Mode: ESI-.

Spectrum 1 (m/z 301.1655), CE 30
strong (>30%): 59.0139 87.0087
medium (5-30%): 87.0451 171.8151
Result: The ion is C15H25O6-. (p = 0.97). Eluted at 4.0 min.
Annotated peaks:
m/z 87.0451 C4H7O2-
m/z 87.0087 C3H3O3-
m/z 59.0139 C2H3O2-

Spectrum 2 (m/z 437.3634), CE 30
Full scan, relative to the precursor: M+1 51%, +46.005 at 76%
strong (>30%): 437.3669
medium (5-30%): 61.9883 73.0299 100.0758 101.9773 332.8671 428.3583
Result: Unassigned. Eluted at 4.0 min.

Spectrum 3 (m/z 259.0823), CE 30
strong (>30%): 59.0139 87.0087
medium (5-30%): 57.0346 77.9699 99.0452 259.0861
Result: The ion is C11H15O7-. (p = 0.99). Eluted at 4.0 min.
Annotated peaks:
m/z 99.0452 C5H7O2-
m/z 87.0087 C3H3O3-
m/z 59.0139 C2H3O2-
m/z 57.0346 C3H5O-

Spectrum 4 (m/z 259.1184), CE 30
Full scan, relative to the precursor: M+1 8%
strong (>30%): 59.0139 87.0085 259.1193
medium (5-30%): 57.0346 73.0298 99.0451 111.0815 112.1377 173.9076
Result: The ion is C12H19O6-. (p = 1.00). Eluted at 4.0 min.
Annotated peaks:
m/z 259.1193 C12H19O6- precursor
m/z 111.0815 C7H11O-
m/z 99.0451 C5H7O2-
m/z 87.0085 C3H3O3-
m/z 73.0298 C3H5O2-
m/z 59.0139 C2H3O2-
m/z 57.0346 C3H5O-

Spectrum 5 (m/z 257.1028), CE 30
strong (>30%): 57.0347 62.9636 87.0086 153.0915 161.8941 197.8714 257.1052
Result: The ion is C12H17O6-. (p = 0.96). Eluted at 4.0 min.
Annotated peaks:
m/z 257.1052 C12H17O6- precursor
m/z 153.0915 C9H13O2-
m/z 87.0086 C3H3O3-
m/z 57.0347 C3H5O-

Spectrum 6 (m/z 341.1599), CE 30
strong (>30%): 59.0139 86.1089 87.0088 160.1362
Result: The ion is C17H25O7-. (p = 0.90). Eluted at 4.1 min.
Annotated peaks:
m/z 87.0088 C3H3O3-
m/z 59.0139 C2H3O2-

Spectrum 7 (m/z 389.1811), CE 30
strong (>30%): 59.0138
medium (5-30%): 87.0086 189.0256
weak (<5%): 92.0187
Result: The ion is C18H29O9-. (p = 0.99). Eluted at 4.1 min.
Annotated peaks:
m/z 189.0256 C3H9O9-
m/z 87.0086 C3H3O3-
m/z 59.0138 C2H3O2-

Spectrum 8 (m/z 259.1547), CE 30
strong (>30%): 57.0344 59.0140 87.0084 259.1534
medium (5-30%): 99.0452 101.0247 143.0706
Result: The ion is C13H23O5-. (p = 1.00). Eluted at 4.1 min.
Annotated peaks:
m/z 259.1534 C13H23O5- precursor
m/z 143.0706 C7H11O3-
m/z 101.0247 C4H5O3-
m/z 99.0452 C5H7O2-
m/z 87.0084 C3H3O3-
m/z 59.0140 C2H3O2-
m/z 57.0344 C3H5O-

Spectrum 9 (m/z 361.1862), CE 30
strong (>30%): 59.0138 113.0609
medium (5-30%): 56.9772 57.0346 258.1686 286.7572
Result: The ion is C17H29O8-. (p = 0.99). Eluted at 4.1 min.
Annotated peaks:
m/z 113.0609 C6H9O2-
m/z 59.0138 C2H3O2-
m/z 57.0346 C3H5O-

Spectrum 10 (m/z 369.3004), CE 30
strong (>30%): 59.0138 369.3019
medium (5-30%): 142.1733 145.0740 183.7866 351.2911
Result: The ion is C22H41O4-. (p = 0.99). Eluted at 4.1 min.
Annotated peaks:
m/z 369.3019 C22H41O4- precursor
m/z 351.2911 C22H39O3-
m/z 59.0138 C2H3O2-

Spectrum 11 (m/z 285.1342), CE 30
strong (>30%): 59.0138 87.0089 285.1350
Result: The ion is C14H21O6-. (p = 0.98). Eluted at 4.1 min.
Annotated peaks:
m/z 285.1350 C14H21O6- precursor
m/z 87.0089 C3H3O3-
m/z 59.0138 C2H3O2-

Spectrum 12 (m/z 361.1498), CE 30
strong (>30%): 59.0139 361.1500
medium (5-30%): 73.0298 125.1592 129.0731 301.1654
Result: The ion is C16H25O9-. (p = 0.91). Eluted at 4.1 min.
Annotated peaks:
m/z 361.1500 C16H25O9- precursor
m/z 73.0298 C3H5O2-
m/z 59.0139 C2H3O2-

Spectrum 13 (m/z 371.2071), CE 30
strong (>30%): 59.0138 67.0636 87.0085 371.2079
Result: The ion is C19H31O7-. (p = 0.93). Eluted at 4.1 min.
Annotated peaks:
m/z 371.2079 C19H31O7- precursor
m/z 87.0085 C3H3O3-
m/z 59.0138 C2H3O2-

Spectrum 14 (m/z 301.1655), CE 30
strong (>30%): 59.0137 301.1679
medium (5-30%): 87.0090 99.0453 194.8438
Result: The ion is C15H25O6-. (p = 0.99). Eluted at 4.1 min.
Annotated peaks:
m/z 301.1679 C15H25O6- precursor
m/z 99.0453 C5H7O2-
m/z 87.0090 C3H3O3-
m/z 59.0137 C2H3O2-

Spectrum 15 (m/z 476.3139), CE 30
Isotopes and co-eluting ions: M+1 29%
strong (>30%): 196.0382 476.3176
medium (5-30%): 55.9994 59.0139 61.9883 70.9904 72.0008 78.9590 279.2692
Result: Unassigned. Eluted at 4.1 min.

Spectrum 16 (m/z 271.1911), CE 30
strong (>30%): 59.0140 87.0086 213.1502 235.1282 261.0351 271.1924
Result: The ion is C15H27O4-. (p = 0.98). Eluted at 4.1 min.
Annotated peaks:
m/z 271.1924 C15H27O4- precursor
m/z 213.1502 C12H21O3-
m/z 87.0086 C3H3O3-
m/z 59.0140 C2H3O2-

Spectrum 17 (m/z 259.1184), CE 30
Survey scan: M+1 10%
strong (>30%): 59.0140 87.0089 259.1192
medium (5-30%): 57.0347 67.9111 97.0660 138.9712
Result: The ion is C12H19O6-. (p = 0.99). Eluted at 4.1 min.
Annotated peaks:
m/z 259.1192 C12H19O6- precursor
m/z 97.0660 C6H9O-
m/z 87.0089 C3H3O3-
m/z 59.0140 C2H3O2-
m/z 57.0347 C3H5O-

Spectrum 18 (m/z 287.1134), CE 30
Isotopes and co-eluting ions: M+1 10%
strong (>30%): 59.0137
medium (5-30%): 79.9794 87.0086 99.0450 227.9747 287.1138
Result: Best ion formula, uncertain: C13H19O7-. (p = 0.56). Eluted at 4.1 min.
Annotated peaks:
m/z 287.1138 C13H19O7- precursor
m/z 99.0450 C5H7O2-
m/z 87.0086 C3H3O3-
m/z 59.0137 C2H3O2-

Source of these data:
Organism or sample type: Caenorhabditis elegans
Instrument: Thermo Orbitrap ID-X Tribrid
Preparation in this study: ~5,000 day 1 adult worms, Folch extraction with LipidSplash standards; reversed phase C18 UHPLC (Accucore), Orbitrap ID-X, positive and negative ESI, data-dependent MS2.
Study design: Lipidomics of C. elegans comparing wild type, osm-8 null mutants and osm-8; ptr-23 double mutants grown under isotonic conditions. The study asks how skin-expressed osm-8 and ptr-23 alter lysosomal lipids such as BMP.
Run details: method: negative mode lipidomics, C18; medium: NGM plates with OP50, 51 mM NaCl; material: whole worms (day 1 adults); time: day 1 adult; genotype: wild type
Study: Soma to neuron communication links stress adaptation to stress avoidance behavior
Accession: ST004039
